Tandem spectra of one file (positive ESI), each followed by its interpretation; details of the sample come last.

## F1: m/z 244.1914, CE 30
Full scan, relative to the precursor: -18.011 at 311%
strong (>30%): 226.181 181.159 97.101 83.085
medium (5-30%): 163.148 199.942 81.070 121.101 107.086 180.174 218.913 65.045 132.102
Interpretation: C13H26NO3+; most likely C13H25NO3 as [M+H]+. No structure assigned. Likely class: Fatty Acyls. Retention time: 3.4 min.
Peaks:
  226.181 C13H24NO2+ loss of H2O
  181.159 C12H21O+ loss of CH5NO2
  180.174 C12H22N+ loss of CH2O2 + H2O
  163.148 C12H19+ loss of CH7NO3
  132.102 C6H14NO2+ loss of C7H12O
  121.101 C9H13+ loss of C4H13NO3
  107.086 C8H11+ loss of C5H15NO3
  97.101 C7H13+ loss of C6H13NO3
  83.085 C6H11+ loss of C7H15NO3
  81.070 C6H9+ loss of C7H17NO3
Possible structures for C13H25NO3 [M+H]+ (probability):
  12-formamidododecanoic acid, O=CNCCCCCCCCCCCC(=O)O (16%)
  N-Undecanoylglycine, CCCCCCCCCCC(=O)NCC(=O)O (9%)
  13-amino-13-oxotridecanoic acid, NC(=O)CCCCCCCCCCCC(=O)O (in silico) (3%)
  other (72%)

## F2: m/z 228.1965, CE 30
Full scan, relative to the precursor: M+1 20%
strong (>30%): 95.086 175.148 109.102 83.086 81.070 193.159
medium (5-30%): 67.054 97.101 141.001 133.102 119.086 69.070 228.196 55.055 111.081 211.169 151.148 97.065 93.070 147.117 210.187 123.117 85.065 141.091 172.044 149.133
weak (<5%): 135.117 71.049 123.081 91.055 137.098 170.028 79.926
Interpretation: Composition C13H26NO2+; not identified further. Likely class: Fatty Acyls. Retention time: 3.5 min.
Peaks:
  228.196 C13H26NO2+ (precursor)
  211.169 C13H23O2+ loss of NH3
  193.159 C13H21O+ loss of H2O + NH3
  175.148 C13H19+ loss of 2 H2O + NH3
  151.148 C11H19+ loss of C2H7NO2
  149.133 C11H17+ loss of C2H9NO2
  147.117 C11H15+ loss of C2H11NO2
  141.091 C8H13O2+ loss of C5H13N
  135.117 C10H15+ loss of C3H11NO2
  133.102 C10H13+ loss of C3H13NO2
  123.117 C9H15+ loss of C4H11NO2
  123.081 C8H11O+ loss of C5H15NO
  119.086 C9H11+ loss of C4H15NO2
  111.081 C7H11O+ loss of C6H15NO
  109.102 C8H13+ loss of C5H13NO2
  97.101 C7H13+ loss of C6H13NO2
  97.065 C6H9O+ loss of C7H17NO
  95.086 C7H11+ loss of C6H15NO2
  93.070 C7H9+ loss of C6H17NO2
  91.055 C7H7+ loss of C6H19NO2
  85.065 C5H9O+ loss of C8H17NO
  83.086 C6H11+ loss of C7H15NO2
  81.070 C6H9+ loss of C7H17NO2
  71.049 C4H7O+ loss of C9H19NO
  69.070 C5H9+ loss of C8H17NO2
  67.054 C5H7+ loss of C8H19NO2
  55.055 C4H7+ loss of C9H19NO2

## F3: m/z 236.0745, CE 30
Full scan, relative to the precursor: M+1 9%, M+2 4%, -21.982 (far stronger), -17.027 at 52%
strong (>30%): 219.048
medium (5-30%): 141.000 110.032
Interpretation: Composition C12H14NO2S+; not identified further. Retention time: 3.4 min.
Peaks:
  219.048 C12H11O2S+ loss of NH3
  141.000 C6H5O2S+ loss of C6H9N

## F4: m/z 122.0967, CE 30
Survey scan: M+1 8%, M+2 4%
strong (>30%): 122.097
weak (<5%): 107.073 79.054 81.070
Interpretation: Composition C8H12N+; not identified further. Retention time: 3.5 min.
Peaks:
  122.097 C8H12N+ (precursor)
  107.073 C7H9N+•
  81.070 C6H9+ loss of C2H3N
  79.054 C6H7+ loss of C2H5N

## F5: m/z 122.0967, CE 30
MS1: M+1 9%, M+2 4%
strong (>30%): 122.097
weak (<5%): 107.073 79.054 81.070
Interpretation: Composition C8H12N+; not identified further. Retention time: 3.4 min.
Peaks:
  122.097 C8H12N+ (precursor)
  107.073 C7H9N+•
  81.070 C6H9+ loss of C2H3N
  79.054 C6H7+ loss of C2H5N

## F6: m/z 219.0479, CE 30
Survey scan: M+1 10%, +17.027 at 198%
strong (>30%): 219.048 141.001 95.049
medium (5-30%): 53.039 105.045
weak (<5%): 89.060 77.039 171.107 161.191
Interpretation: C12H11O2S+; most likely C12H10O2S as [M+H]+. No structure assigned. Likely class: Benzene and substituted derivatives. Retention time: 3.4 min.
Peaks:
  219.048 C12H11O2S+ (precursor)
  141.001 C6H5O2S+ loss of C6H6
  95.049 C6H7O+ loss of C6H4OS
  53.039 C4H5+ loss of C8H6O2S
Possible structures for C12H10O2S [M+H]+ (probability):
  Diphenylsulfone, O=S(=O)(c1ccccc1)c1ccccc1 (45%)
  other (55%)

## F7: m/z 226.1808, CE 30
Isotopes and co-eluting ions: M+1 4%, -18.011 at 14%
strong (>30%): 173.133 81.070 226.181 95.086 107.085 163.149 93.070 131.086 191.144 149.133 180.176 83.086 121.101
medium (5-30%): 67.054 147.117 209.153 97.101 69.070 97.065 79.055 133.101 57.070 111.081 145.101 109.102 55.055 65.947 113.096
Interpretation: Composition C13H24NO2+; not identified further. Retention time: 3.5 min.
Peaks:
  226.181 C13H24NO2+ (precursor)
  191.144 C13H19O+ loss of H2O + NH3
  180.176 C12H22N+ loss of CH2O2
  173.133 C13H17+ loss of 2 H2O + NH3
  163.149 C12H19+ loss of CH5NO2
  149.133 C11H17+ loss of C2H7NO2
  147.117 C11H15+ loss of C2H9NO2
  145.101 C11H13+ loss of C2H11NO2
  133.101 C10H13+ loss of C3H11NO2
  131.086 C10H11+ loss of C3H13NO2
  121.101 C9H13+ loss of C4H11NO2
  113.096 C7H13O+ loss of C6H11NO
  111.081 C7H11O+ loss of C6H13NO
  109.102 C8H13+ loss of C5H11NO2
  107.085 C8H11+ loss of C5H13NO2
  97.101 C7H13+ loss of C6H11NO2
  97.065 C6H9O+ loss of C7H15NO
  95.086 C7H11+ loss of C6H13NO2
  93.070 C7H9+ loss of C6H15NO2
  83.086 C6H11+ loss of C7H13NO2
  81.070 C6H9+ loss of C7H15NO2
  79.055 C6H7+ loss of C7H17NO2
  69.070 C5H9+ loss of C8H15NO2
  67.054 C5H7+ loss of C8H17NO2
  57.070 C4H9+ loss of C9H15NO2
  55.055 C4H7+ loss of C9H17NO2

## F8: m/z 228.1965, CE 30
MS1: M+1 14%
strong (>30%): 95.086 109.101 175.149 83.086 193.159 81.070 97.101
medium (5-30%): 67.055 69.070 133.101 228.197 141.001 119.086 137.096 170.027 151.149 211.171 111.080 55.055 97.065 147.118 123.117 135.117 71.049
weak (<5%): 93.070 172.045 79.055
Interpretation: Composition C13H26NO2+; not identified further. Likely class: Fatty Acyls. Retention time: 3.5 min.
Peaks:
  228.197 C13H26NO2+ (precursor)
  211.171 C13H23O2+ loss of NH3
  193.159 C13H21O+ loss of H2O + NH3
  175.149 C13H19+ loss of 2 H2O + NH3
  151.149 C11H19+ loss of C2H7NO2
  147.118 C11H15+ loss of C2H11NO2
  135.117 C10H15+ loss of C3H11NO2
  133.101 C10H13+ loss of C3H13NO2
  123.117 C9H15+ loss of C4H11NO2
  119.086 C9H11+ loss of C4H15NO2
  111.080 C7H11O+ loss of C6H15NO
  109.101 C8H13+ loss of C5H13NO2
  97.101 C7H13+ loss of C6H13NO2
  97.065 C6H9O+ loss of C7H17NO
  95.086 C7H11+ loss of C6H15NO2
  93.070 C7H9+ loss of C6H17NO2
  83.086 C6H11+ loss of C7H15NO2
  81.070 C6H9+ loss of C7H17NO2
  79.055 C6H7+ loss of C7H19NO2
  71.049 C4H7O+ loss of C9H19NO
  69.070 C5H9+ loss of C8H17NO2
  67.055 C5H7+ loss of C8H19NO2
  55.055 C4H7+ loss of C9H19NO2

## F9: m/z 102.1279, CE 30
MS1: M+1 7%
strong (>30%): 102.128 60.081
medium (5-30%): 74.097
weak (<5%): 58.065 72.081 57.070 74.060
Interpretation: Composition C6H16N+; not identified further. Likely class: Organonitrogen compounds. Retention time: 3.5 min.
Peaks:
  102.128 C6H16N+ (precursor)
  74.097 C4H12N+ loss of C2H4
  72.081 C4H10N+ loss of C2H6
  60.081 C3H10N+ loss of C3H6
  58.065 C3H8N+ loss of C3H8

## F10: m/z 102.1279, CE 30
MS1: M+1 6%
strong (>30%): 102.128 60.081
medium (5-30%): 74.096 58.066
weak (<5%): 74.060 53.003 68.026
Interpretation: Composition C6H16N+; not identified further. Likely class: Organonitrogen compounds. Retention time: 3.4 min.
Peaks:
  102.128 C6H16N+ (precursor)
  74.096 C4H12N+ loss of C2H4
  60.081 C3H10N+ loss of C3H6
  58.066 C3H8N+ loss of C3H8

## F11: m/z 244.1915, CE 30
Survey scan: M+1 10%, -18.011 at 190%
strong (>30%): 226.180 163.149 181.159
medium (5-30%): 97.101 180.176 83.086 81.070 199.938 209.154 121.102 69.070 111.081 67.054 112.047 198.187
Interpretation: Composition C13H26NO3+; not identified further. Likely class: Fatty Acyls. Retention time: 3.5 min.
Peaks:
  226.180 C13H24NO2+ loss of H2O
  209.154 C13H21O2+ loss of H2O + NH3
  181.159 C12H21O+ loss of CH5NO2
  180.176 C12H22N+ loss of CH2O2 + H2O
  163.149 C12H19+ loss of CH7NO3
  121.102 C9H13+ loss of C4H13NO3
  111.081 C7H11O+ loss of C6H15NO2
  97.101 C7H13+ loss of C6H13NO3
  83.086 C6H11+ loss of C7H15NO3
  81.070 C6H9+ loss of C7H17NO3
  69.070 C5H9+ loss of C8H17NO3
  67.054 C5H7+ loss of C8H19NO3

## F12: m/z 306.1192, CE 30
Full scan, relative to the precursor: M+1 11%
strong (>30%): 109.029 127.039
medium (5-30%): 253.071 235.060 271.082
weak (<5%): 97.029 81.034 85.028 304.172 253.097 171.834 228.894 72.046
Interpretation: Composition C12H20NO8+; not identified further. Retention time: 3.5 min.
Peaks:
  271.082 C12H15O7+ loss of H2O + NH3
  253.071 C12H13O6+ loss of 2 H2O + NH3
  235.060 C12H11O5+ loss of H9NO3
  127.039 C6H7O3+ loss of C6H13NO5
  109.029 C6H5O2+ loss of C6H15NO6

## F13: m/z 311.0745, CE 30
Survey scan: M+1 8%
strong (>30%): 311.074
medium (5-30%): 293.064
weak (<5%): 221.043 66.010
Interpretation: Composition C12H16NaO8+; not identified further. Retention time: 3.4 min.
Peaks:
  311.074 C12H16NaO8+ (precursor)
  293.064 C12H14NaO7+ loss of H2O
  221.043 C9H10NaO5+ loss of C3H6O3

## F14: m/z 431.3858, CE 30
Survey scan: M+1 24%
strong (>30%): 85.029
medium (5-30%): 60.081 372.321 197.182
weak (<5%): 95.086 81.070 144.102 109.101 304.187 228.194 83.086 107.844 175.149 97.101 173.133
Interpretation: Unknown. Retention time: 3.4 min.

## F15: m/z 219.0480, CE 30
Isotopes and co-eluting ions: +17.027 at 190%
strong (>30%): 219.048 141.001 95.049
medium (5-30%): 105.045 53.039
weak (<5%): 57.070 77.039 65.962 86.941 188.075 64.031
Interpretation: C12H11O2S+; most likely C12H10O2S as [M+H]+. No structure assigned. Likely class: Benzene and substituted derivatives. Retention time: 3.5 min.
Peaks:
  219.048 C12H11O2S+ (precursor)
  141.001 C6H5O2S+ loss of C6H6
  95.049 C6H7O+ loss of C6H4OS
  53.039 C4H5+ loss of C8H6O2S
Possible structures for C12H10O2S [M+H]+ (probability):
  Diphenylsulfone, O=S(=O)(c1ccccc1)c1ccccc1 (45%)
  other (55%)

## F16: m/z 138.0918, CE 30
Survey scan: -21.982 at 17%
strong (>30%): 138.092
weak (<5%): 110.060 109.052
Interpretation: C8H12NO+; most likely C8H11NO as [M+H]+. No structure assigned. Retention time: 3.5 min.
Peaks:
  138.092 C8H12NO+ (precursor)
  110.060 C6H8NO+ loss of C2H4
  109.052 C6H7NO+•
Possible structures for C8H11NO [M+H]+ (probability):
  p-phenetidine, CCOc1ccc(N)cc1 (11%)
  4-(ethylamino)phenol, CCNc1ccc(O)cc1 (5%)
  2-(ethylamino)phenol, CCNc1ccccc1O (3%)
  other (81%)

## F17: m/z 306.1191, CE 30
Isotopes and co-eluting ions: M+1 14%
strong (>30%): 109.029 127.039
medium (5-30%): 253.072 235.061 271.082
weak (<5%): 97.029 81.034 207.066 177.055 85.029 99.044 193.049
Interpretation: Composition C12H20NO8+; not identified further. Retention time: 3.4 min.
Peaks:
  271.082 C12H15O7+ loss of H2O + NH3
  253.072 C12H13O6+ loss of 2 H2O + NH3
  235.061 C12H11O5+ loss of H9NO3
  127.039 C6H7O3+ loss of C6H13NO5
  109.029 C6H5O2+ loss of C6H15NO6
  97.029 C5H5O2+

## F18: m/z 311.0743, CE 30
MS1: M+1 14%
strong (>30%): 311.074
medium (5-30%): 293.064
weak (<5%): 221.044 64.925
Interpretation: Composition C12H16NaO8+; not identified further. Retention time: 3.5 min.
Peaks:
  311.074 C12H16NaO8+ (precursor)
  293.064 C12H14NaO7+ loss of H2O
  221.044 C9H10NaO5+ loss of C3H6O3

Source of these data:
Source: Homo sapiens
MS platform: Thermo Q Exactive Plus Orbitrap
Time: time point 2
Material: jejunum lumen supernatant
Method: HILIC, positive mode
Run details: factor: Time point 2
Study: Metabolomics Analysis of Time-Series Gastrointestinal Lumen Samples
